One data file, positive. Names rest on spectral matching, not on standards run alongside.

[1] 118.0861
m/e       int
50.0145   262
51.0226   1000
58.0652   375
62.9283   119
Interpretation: The ion is C5H12NO2+. Retention time: 1.2 min.
Peak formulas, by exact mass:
m/z 51.0226 C4H3+ loss of CH9NO2
m/z 58.0652 C3H8N+ loss of C2H4O2

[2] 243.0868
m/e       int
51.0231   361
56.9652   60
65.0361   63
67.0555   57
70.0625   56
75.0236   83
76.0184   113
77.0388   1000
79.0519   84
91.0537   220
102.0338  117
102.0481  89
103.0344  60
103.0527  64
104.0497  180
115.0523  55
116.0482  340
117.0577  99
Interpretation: Formula C12H10N4O2, ion [M+H]+. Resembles lumichrome (Cc1cc2nc3nc(O)nc(O)c3nc2cc1C) but not peak for peak; possibly an isomer. Belongs to Organoheterocyclic compounds / Pteridines and derivatives. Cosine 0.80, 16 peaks. Retention time: 1.3 min.
Peak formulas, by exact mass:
m/z 51.0231 C4H3+
m/z 77.0388 C6H5+
m/z 91.0537 C7H7+
m/z 102.0338 C7H4N+
m/z 103.0527 C8H7+
m/z 104.0497 C7H6N+
m/z 116.0482 C8H6N+

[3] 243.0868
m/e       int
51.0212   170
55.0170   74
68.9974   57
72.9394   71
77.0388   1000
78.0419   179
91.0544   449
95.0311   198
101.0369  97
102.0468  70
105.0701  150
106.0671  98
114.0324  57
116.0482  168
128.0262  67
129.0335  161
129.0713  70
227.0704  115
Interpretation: Likely formula C12H10N4O2 ([M+H]+, ion C12H11N4O2+). Retention time: 1.3 min.
Peak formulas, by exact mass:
m/z 51.0212 C4H3+
m/z 55.0170 C3H3O+
m/z 68.9974 C3HO2+
m/z 77.0388 C6H5+
m/z 91.0544 C7H7+
m/z 101.0369 C8H5+
m/z 105.0701 C8H9+
m/z 116.0482 C8H6N+
m/z 129.0335 C9H5O+
Candidates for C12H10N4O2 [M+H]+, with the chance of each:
lumichrome, Cc1cc2nc3[nH]c(=O)[nH]c(=O)c3nc2cc1C, p=48%
1,6-didiazo-3-phenylhexane-2,5-dione, [N-]=[N+]=CC(=O)CC(C(=O)C=[N+]=[N-])c1ccccc1, p=6%
1,5-didiazo-3-methyl-3-phenylpentane-2,4-dione, CC(C(=O)C=[N+]=[N-])(C(=O)C=[N+]=[N-])c1ccccc1, p=3%
not listed, p=43%

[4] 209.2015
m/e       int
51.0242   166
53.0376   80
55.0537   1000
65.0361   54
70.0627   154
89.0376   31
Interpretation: The ion is C13H25N2+. Retention time: 1.5 min.
Peak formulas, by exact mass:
m/z 51.0242 C4H3+
m/z 53.0376 C4H5+
m/z 55.0537 C4H7+
Candidates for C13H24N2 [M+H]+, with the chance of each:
N,N'-dicyclohexylmethanimidamide, C(=NC1CCCCC1)NC1CCCCC1, p=14%
not listed, p=86%

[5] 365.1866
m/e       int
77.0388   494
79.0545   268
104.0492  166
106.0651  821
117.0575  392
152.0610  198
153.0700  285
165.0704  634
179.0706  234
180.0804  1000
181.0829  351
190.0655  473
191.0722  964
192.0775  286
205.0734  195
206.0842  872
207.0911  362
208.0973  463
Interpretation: Likely formula C22H24N2O3 ([M+H]+, ion C22H25N2O3+). Retention time: 1.6 min.
Peak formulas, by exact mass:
m/z 77.0388 C6H5+
m/z 79.0545 C6H7+
m/z 104.0492 C7H6N+
m/z 106.0651 C7H8N+
m/z 153.0700 C12H9+
m/z 165.0704 C13H9+
m/z 179.0706 C10H11O3+
m/z 180.0804 C13H10N+
m/z 190.0655 C14H8N+
m/z 207.0911 C14H11N2+
m/z 208.0973 C11H14NO3+

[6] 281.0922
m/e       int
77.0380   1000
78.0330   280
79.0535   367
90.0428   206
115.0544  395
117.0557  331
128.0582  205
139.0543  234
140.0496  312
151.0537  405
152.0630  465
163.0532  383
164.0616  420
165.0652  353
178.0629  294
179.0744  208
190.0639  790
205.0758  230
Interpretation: Likely formula C16H12N2O3 ([M+H]+, ion C16H13N2O3+). Retention time: 1.6 min.
Peak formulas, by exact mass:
m/z 77.0380 C6H5+
m/z 78.0330 C5H4N+
m/z 79.0535 C6H7+
m/z 115.0544 C9H7+
m/z 139.0543 C11H7+
m/z 140.0496 C10H6N+
m/z 151.0537 C12H7+
m/z 163.0532 C13H7+
m/z 165.0652 C8H9N2O2+
m/z 178.0629 C13H8N+
m/z 190.0639 C14H8N+ loss of C2H5NO3
m/z 205.0758 C14H9N2+ loss of C2H4O3

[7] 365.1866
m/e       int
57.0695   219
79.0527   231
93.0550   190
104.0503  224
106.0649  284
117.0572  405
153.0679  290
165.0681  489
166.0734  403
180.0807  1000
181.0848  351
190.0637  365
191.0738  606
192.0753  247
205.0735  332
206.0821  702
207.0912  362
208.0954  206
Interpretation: Likely formula C22H24N2O3 ([M+H]+, ion C22H25N2O3+). Retention time: 1.6 min.
Peak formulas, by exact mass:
m/z 57.0695 C4H9+
m/z 79.0527 C6H7+
m/z 93.0550 C3H9O3+
m/z 104.0503 C7H6N+
m/z 106.0649 C7H8N+
m/z 153.0679 C12H9+
m/z 165.0681 C13H9+
m/z 180.0807 C13H10N+
m/z 190.0637 C14H8N+
m/z 205.0735 C14H9N2+
m/z 206.0821 C11H12NO3+
m/z 207.0912 C14H11N2+
m/z 208.0954 C11H14NO3+

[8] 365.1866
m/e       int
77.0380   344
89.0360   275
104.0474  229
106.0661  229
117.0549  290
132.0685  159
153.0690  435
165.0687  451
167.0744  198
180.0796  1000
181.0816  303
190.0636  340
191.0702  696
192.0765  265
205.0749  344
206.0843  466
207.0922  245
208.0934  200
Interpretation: Likely formula C22H24N2O3 ([M+H]+, ion C22H25N2O3+). Retention time: 1.6 min.
Peak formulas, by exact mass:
m/z 77.0380 C6H5+
m/z 106.0661 C7H8N+
m/z 117.0549 C5H9O3+
m/z 153.0690 C12H9+
m/z 165.0687 C13H9+
m/z 180.0796 C13H10N+
m/z 190.0636 C14H8N+
m/z 191.0702 C11H11O3+
m/z 205.0749 C14H9N2+
m/z 207.0922 C14H11N2+

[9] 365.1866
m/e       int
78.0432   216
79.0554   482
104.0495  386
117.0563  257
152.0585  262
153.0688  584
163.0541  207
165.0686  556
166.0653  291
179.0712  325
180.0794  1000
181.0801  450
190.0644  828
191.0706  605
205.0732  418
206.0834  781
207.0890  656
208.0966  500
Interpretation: Likely formula C22H24N2O3 ([M+H]+, ion C22H25N2O3+). Retention time: 1.6 min.
Peak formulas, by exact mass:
m/z 79.0554 C6H7+
m/z 104.0495 C7H6N+
m/z 153.0688 C12H9+
m/z 163.0541 C13H7+
m/z 165.0686 C13H9+
m/z 166.0653 C12H8N+
m/z 179.0712 C10H11O3+
m/z 180.0794 C13H10N+
m/z 190.0644 C14H8N+
m/z 191.0706 C11H11O3+
m/z 208.0966 C11H14NO3+

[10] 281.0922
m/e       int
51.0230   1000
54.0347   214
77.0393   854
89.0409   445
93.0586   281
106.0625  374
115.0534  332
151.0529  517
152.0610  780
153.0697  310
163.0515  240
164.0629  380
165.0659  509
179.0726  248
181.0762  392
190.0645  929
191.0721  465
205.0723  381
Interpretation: Likely formula C16H12N2O3 ([M+H]+, ion C16H13N2O3+). Retention time: 1.6 min.
Peak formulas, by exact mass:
m/z 51.0230 C4H3+
m/z 54.0347 C3H4N+
m/z 77.0393 C6H5+
m/z 115.0534 C9H7+
m/z 151.0529 C12H7+
m/z 153.0697 C12H9+
m/z 165.0659 C8H9N2O2+
m/z 181.0762 C12H9N2+
m/z 190.0645 C14H8N+ loss of C2H5NO3

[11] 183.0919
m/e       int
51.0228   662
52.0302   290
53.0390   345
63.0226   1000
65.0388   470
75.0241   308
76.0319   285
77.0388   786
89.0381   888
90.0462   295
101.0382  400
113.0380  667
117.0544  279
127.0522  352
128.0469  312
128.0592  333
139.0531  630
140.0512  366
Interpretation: Likely formula C12H10N2 ([M+H]+, ion C12H11N2+). Retention time: 1.7 min.
Peak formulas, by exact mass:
m/z 51.0228 C4H3+
m/z 53.0390 C4H5+
m/z 63.0226 C5H3+
m/z 65.0388 C5H5+
m/z 77.0388 C6H5+
m/z 89.0381 C7H5+ loss of C5H6N2
m/z 101.0382 C8H5+ loss of C4H6N2
m/z 113.0380 C9H5+ loss of C3H6N2
m/z 127.0522 C10H7+ loss of C2H4N2
m/z 139.0531 C11H7+ loss of CH4N2

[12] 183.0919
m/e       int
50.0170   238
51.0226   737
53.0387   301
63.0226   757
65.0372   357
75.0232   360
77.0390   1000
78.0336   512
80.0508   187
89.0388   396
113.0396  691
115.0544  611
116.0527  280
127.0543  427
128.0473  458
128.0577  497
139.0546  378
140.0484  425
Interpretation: Likely formula C12H10N2 ([M+H]+, ion C12H11N2+). Retention time: 1.7 min.
Peak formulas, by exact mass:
m/z 51.0226 C4H3+
m/z 53.0387 C4H5+
m/z 63.0226 C5H3+
m/z 65.0372 C5H5+
m/z 77.0390 C6H5+
m/z 78.0336 C5H4N+
m/z 80.0508 C5H6N+
m/z 89.0388 C7H5+ loss of C5H6N2
m/z 113.0396 C9H5+ loss of C3H6N2
m/z 115.0544 C9H7+ loss of C3H4N2
m/z 127.0543 C10H7+ loss of C2H4N2
m/z 139.0546 C11H7+ loss of CH4N2
m/z 140.0484 C10H6N+ loss of C2H5N
Candidates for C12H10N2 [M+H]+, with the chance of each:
5,10-dihydrophenazine, c1ccc2c(c1)Nc1ccccc1N2, p=7%
9H-carbazol-3-amine, Nc1ccc2[nH]c3ccccc3c2c1, p=5%
not listed, p=88%

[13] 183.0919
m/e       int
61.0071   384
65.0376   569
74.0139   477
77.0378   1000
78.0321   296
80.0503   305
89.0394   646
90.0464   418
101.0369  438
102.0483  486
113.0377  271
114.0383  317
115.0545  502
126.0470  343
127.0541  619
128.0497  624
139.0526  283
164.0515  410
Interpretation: Likely formula C12H10N2 ([M+H]+, ion C12H11N2+). Retention time: 1.7 min.
Peak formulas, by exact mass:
m/z 65.0376 C5H5+
m/z 77.0378 C6H5+
m/z 78.0321 C5H4N+
m/z 80.0503 C5H6N+
m/z 89.0394 C7H5+ loss of C5H6N2
m/z 101.0369 C8H5+ loss of C4H6N2
m/z 113.0377 C9H5+ loss of C3H6N2
m/z 115.0545 C9H7+ loss of C3H4N2
m/z 127.0541 C10H7+ loss of C2H4N2
m/z 128.0497 C9H6N+ loss of C3H5N
m/z 139.0526 C11H7+ loss of CH4N2
Candidates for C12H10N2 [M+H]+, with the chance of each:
5,10-dihydrophenazine, c1ccc2c(c1)Nc1ccccc1N2, p=7%
9H-carbazol-3-amine, Nc1ccc2[nH]c3ccccc3c2c1, p=5%
not listed, p=88%

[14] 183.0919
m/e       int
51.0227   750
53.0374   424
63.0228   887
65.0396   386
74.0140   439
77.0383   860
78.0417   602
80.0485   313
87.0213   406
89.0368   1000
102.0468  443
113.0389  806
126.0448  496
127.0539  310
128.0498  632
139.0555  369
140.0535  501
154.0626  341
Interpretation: Likely formula C12H10N2 ([M+H]+, ion C12H11N2+). Retention time: 1.7 min.
Peak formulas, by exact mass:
m/z 51.0227 C4H3+
m/z 53.0374 C4H5+
m/z 63.0228 C5H3+
m/z 65.0396 C5H5+
m/z 77.0383 C6H5+
m/z 80.0485 C5H6N+
m/z 89.0368 C7H5+ loss of C5H6N2
m/z 113.0389 C9H5+ loss of C3H6N2
m/z 127.0539 C10H7+ loss of C2H4N2
m/z 128.0498 C9H6N+ loss of C3H5N
Candidates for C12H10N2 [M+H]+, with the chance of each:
5,10-dihydrophenazine, c1ccc2c(c1)Nc1ccccc1N2, p=7%
9H-carbazol-3-amine, Nc1ccc2[nH]c3ccccc3c2c1, p=5%
not listed, p=88%

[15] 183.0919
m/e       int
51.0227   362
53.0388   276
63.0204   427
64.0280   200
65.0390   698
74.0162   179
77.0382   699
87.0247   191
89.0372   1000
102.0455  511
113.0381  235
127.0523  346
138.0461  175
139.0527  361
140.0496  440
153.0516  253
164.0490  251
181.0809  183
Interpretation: Likely formula C12H10N2 ([M+H]+, ion C12H11N2+). Retention time: 1.7 min.
Peak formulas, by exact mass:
m/z 51.0227 C4H3+
m/z 53.0388 C4H5+
m/z 65.0390 C5H5+
m/z 77.0382 C6H5+
m/z 89.0372 C7H5+ loss of C5H6N2
m/z 113.0381 C9H5+ loss of C3H6N2
m/z 127.0523 C10H7+ loss of C2H4N2
m/z 139.0527 C11H7+ loss of CH4N2
m/z 140.0496 C10H6N+ loss of C2H5N
Candidates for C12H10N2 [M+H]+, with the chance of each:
5,10-dihydrophenazine, c1ccc2c(c1)Nc1ccccc1N2, p=7%
9H-carbazol-3-amine, Nc1ccc2[nH]c3ccccc3c2c1, p=5%
not listed, p=88%

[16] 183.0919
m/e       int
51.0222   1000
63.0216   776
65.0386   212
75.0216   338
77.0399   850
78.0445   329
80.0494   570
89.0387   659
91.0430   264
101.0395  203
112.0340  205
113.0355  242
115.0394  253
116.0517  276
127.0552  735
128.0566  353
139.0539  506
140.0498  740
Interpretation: Likely formula C12H10N2 ([M+H]+, ion C12H11N2+). Retention time: 1.7 min.
Peak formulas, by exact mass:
m/z 51.0222 C4H3+
m/z 63.0216 C5H3+
m/z 65.0386 C5H5+
m/z 77.0399 C6H5+
m/z 80.0494 C5H6N+
m/z 89.0387 C7H5+ loss of C5H6N2
m/z 101.0395 C8H5+ loss of C4H6N2
m/z 127.0552 C10H7+ loss of C2H4N2
m/z 139.0539 C11H7+ loss of CH4N2
m/z 140.0498 C10H6N+ loss of C2H5N
Candidates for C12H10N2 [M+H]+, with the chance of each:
5,10-dihydrophenazine, c1ccc2c(c1)Nc1ccccc1N2, p=7%
9H-carbazol-3-amine, Nc1ccc2[nH]c3ccccc3c2c1, p=5%
not listed, p=88%

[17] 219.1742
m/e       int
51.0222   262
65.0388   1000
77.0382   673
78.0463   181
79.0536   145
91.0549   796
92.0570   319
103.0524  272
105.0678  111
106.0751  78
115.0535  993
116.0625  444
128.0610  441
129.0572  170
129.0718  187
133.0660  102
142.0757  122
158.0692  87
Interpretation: The ion is C15H23O+. Retention time: 1.7 min.
Peak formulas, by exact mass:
m/z 51.0222 C4H3+
m/z 65.0388 C5H5+
m/z 77.0382 C6H5+
m/z 79.0536 C6H7+
m/z 91.0549 C7H7+
m/z 103.0524 C8H7+
m/z 115.0535 C9H7+

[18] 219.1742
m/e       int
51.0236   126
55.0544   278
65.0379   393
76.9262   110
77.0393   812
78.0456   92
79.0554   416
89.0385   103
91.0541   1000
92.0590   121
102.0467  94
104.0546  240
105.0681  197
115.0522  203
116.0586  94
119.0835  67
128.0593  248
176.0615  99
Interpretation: The ion is C15H23O+. Retention time: 1.8 min.
Peak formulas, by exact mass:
m/z 51.0236 C4H3+
m/z 55.0544 C4H7+
m/z 65.0379 C5H5+
m/z 77.0393 C6H5+
m/z 79.0554 C6H7+
m/z 89.0385 C7H5+
m/z 91.0541 C7H7+
m/z 105.0681 C8H9+
m/z 115.0522 C9H7+
m/z 119.0835 C9H11+

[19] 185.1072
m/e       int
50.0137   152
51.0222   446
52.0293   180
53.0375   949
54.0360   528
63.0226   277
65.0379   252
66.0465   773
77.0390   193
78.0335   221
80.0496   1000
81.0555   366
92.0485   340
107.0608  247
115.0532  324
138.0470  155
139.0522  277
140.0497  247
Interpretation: Likely formula C12H12N2 ([M+H]+, ion C12H13N2+). Retention time: 1.8 min.
Peak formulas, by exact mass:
m/z 51.0222 C4H3+
m/z 53.0375 C4H5+
m/z 63.0226 C5H3+
m/z 65.0379 C5H5+
m/z 77.0390 C6H5+
m/z 78.0335 C5H4N+
m/z 80.0496 C5H6N+
m/z 92.0485 C6H6N+ loss of C6H7N
m/z 107.0608 C6H7N2+ loss of C6H6
m/z 115.0532 C9H7+ loss of C3H6N2
m/z 139.0522 C11H7+ loss of CH6N2
m/z 140.0497 C10H6N+ loss of C2H7N

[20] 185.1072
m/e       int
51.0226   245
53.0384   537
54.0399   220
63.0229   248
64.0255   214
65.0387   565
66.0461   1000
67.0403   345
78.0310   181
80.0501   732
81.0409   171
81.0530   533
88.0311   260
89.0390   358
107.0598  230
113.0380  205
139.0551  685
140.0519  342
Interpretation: Likely formula C12H12N2 ([M+H]+, ion C12H13N2+). Retention time: 1.8 min.
Peak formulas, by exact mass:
m/z 51.0226 C4H3+
m/z 53.0384 C4H5+
m/z 63.0229 C5H3+
m/z 65.0387 C5H5+
m/z 80.0501 C5H6N+
m/z 89.0390 C7H5+ loss of C5H8N2
m/z 107.0598 C6H7N2+ loss of C6H6
m/z 113.0380 C9H5+ loss of C3H8N2
m/z 139.0551 C11H7+ loss of CH6N2

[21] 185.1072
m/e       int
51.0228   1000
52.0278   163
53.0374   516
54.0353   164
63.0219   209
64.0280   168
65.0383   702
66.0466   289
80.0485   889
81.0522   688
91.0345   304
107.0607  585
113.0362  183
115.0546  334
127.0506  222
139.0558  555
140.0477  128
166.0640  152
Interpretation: Likely formula C12H12N2 ([M+H]+, ion C12H13N2+). Retention time: 1.8 min.
Peak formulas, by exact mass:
m/z 51.0228 C4H3+
m/z 53.0374 C4H5+
m/z 54.0353 C3H4N+
m/z 63.0219 C5H3+
m/z 65.0383 C5H5+
m/z 80.0485 C5H6N+
m/z 107.0607 C6H7N2+ loss of C6H6
m/z 115.0546 C9H7+ loss of C3H6N2
m/z 140.0477 C10H6N+ loss of C2H7N

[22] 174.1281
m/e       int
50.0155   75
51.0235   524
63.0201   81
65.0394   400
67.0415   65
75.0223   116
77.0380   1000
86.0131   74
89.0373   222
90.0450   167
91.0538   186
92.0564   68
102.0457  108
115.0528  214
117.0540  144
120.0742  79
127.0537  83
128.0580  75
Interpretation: The ion is C12H16N+. Retention time: 2.1 min.
Peak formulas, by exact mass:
m/z 51.0235 C4H3+
m/z 65.0394 C5H5+
m/z 77.0380 C6H5+ loss of C6H11N
m/z 89.0373 C7H5+ loss of C5H11N
m/z 91.0538 C7H7+ loss of C5H9N
m/z 115.0528 C9H7+ loss of C3H9N

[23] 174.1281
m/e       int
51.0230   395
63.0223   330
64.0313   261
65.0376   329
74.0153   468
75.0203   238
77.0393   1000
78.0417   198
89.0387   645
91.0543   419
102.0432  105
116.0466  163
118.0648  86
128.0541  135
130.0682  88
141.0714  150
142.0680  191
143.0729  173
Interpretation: The ion is C12H16N+. Retention time: 2.1 min.
Peak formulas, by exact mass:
m/z 51.0230 C4H3+
m/z 63.0223 C5H3+
m/z 65.0376 C5H5+
m/z 77.0393 C6H5+ loss of C6H11N
m/z 89.0387 C7H5+ loss of C5H11N
m/z 91.0543 C7H7+ loss of C5H9N
m/z 118.0648 C8H8N+ loss of C4H8

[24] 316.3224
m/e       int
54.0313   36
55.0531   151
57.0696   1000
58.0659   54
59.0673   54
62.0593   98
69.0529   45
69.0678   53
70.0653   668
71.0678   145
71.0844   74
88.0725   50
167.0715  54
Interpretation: The ion is C19H42NO2+. Retention time: 2.3 min.
Peak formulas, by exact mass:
m/z 55.0531 C4H7+
m/z 57.0696 C4H9+
m/z 58.0659 C3H8N+
m/z 62.0593 C2H8NO+
m/z 70.0653 C4H8N+
m/z 71.0844 C5H11+

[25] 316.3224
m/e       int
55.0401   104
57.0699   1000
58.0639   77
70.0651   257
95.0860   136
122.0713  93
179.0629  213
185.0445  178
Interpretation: The ion is C19H42NO2+. Retention time: 2.3 min.
Peak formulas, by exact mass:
m/z 57.0699 C4H9+
m/z 58.0639 C3H8N+
m/z 70.0651 C4H8N+
m/z 95.0860 C7H11+
Candidates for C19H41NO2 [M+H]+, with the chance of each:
2-[2-hydroxyethyl(pentadecyl)amino]ethanol, CCCCCCCCCCCCCCCN(CCO)CCO, p=26%
not listed, p=74%

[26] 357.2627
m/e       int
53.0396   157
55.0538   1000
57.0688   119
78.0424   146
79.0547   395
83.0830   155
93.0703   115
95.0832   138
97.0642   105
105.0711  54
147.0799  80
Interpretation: Likely formula C20H36O5 ([M+H]+, ion C20H37O5+). Retention time: 2.4 min.
Peak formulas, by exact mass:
m/z 53.0396 C4H5+
m/z 55.0538 C4H7+
m/z 57.0688 C4H9+
m/z 79.0547 C6H7+
m/z 93.0703 C7H9+
m/z 97.0642 C6H9O+
m/z 105.0711 C8H9+
m/z 147.0799 C10H11O+

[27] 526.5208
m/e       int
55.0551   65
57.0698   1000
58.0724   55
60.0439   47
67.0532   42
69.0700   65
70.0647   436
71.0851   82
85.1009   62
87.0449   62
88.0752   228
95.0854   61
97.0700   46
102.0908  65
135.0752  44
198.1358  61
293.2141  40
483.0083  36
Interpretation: The ion is C33H68NO3+. Retention time: 2.4 min.
Peak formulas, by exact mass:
m/z 55.0551 C4H7+
m/z 57.0698 C4H9+
m/z 67.0532 C5H7+
m/z 69.0700 C5H9+
m/z 71.0851 C5H11+
m/z 85.1009 C6H13+
m/z 87.0449 C4H7O2+
m/z 95.0854 C7H11+

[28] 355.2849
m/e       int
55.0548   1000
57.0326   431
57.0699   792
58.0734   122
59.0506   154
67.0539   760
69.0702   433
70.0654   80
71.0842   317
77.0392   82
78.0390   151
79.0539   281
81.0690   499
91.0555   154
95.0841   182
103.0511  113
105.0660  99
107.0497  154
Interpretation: The ion is C21H39O4+. Retention time: 2.4 min.
Peak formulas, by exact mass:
m/z 55.0548 C4H7+
m/z 57.0326 C3H5O+
m/z 57.0699 C4H9+
m/z 59.0506 C3H7O+
m/z 67.0539 C5H7+
m/z 69.0702 C5H9+
m/z 71.0842 C5H11+
m/z 77.0392 C6H5+
m/z 79.0539 C6H7+
m/z 81.0690 C6H9+
m/z 91.0555 C7H7+
m/z 95.0841 C7H11+
m/z 107.0497 C7H7O+

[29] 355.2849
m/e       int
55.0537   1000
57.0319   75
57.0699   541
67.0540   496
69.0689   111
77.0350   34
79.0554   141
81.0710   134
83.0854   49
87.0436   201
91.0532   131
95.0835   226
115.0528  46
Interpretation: The ion is C21H39O4+. Retention time: 2.4 min.
Peak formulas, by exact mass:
m/z 55.0537 C4H7+
m/z 57.0319 C3H5O+
m/z 57.0699 C4H9+
m/z 67.0540 C5H7+
m/z 69.0689 C5H9+
m/z 79.0554 C6H7+
m/z 81.0710 C6H9+
m/z 83.0854 C6H11+
m/z 87.0436 C4H7O2+
m/z 91.0532 C7H7+
m/z 115.0528 C9H7+

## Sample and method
Organism or sample type: Antarctic bacteria
Acquired on: Agilent QTOF
Run details: medium: ISP4; treatment: lipopolysaccharide (LPS)
Data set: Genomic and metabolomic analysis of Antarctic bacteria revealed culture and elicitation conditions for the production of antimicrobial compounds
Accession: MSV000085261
